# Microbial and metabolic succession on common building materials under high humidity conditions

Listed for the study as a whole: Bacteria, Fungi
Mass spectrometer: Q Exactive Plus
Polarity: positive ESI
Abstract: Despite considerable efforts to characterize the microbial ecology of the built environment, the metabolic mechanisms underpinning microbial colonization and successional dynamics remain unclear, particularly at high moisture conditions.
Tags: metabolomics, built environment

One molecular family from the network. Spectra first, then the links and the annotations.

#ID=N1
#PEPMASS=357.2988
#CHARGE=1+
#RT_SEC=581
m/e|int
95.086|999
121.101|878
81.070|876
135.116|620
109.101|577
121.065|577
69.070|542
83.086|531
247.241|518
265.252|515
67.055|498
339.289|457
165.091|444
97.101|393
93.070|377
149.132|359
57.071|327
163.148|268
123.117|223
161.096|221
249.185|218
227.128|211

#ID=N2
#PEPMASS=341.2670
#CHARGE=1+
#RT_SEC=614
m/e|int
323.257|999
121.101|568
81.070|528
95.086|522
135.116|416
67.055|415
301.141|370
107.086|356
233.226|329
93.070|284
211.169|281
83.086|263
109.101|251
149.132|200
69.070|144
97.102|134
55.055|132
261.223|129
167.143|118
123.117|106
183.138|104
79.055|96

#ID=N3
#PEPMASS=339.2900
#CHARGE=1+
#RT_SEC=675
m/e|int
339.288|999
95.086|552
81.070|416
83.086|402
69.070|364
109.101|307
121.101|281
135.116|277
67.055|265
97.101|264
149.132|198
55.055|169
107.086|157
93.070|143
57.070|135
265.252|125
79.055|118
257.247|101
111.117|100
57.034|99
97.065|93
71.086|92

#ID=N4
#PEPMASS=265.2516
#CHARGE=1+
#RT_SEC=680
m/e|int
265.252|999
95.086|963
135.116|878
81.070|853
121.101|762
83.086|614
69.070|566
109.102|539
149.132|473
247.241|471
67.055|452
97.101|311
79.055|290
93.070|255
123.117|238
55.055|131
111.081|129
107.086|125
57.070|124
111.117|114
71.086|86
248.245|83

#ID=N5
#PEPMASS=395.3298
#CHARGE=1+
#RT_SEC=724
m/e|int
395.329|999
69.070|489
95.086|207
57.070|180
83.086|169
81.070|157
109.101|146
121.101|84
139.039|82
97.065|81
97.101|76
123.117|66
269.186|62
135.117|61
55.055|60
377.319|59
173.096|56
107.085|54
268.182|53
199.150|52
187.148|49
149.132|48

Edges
N3 - N4: 74.038 (+C3H6O2)
N1 - N3: 18.009 (+H2O)
N2 - N4: 76.015 (+C2H4O3)
N5 - N4: 130.078 (+C10H10)

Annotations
N3: Ion C21H39O3+, likely [M+H-H2O]+ of C21H40O4; structure open. Likely class: Glycerolipids.
N4: The ion is C18H33O+. Likely class: Fatty Acyls.
N1: Lipid MG 18:1 (C21H40O4, [M+H]+); chains and positions are not fixed.
N2: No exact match. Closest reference: 8-hydroxy-8-(3-octyloxiran-2-yl)octanoic acid, CCCCCCCCC1OC1C(O)CCCCCCC(=O)O ([M+H-H2O]+ 297.2424), shifted by +44.0262 (+C2H4O). Ion formula C20H37O4+. The formula is firmer than the structure.
N5: The ion is C28H43O+.
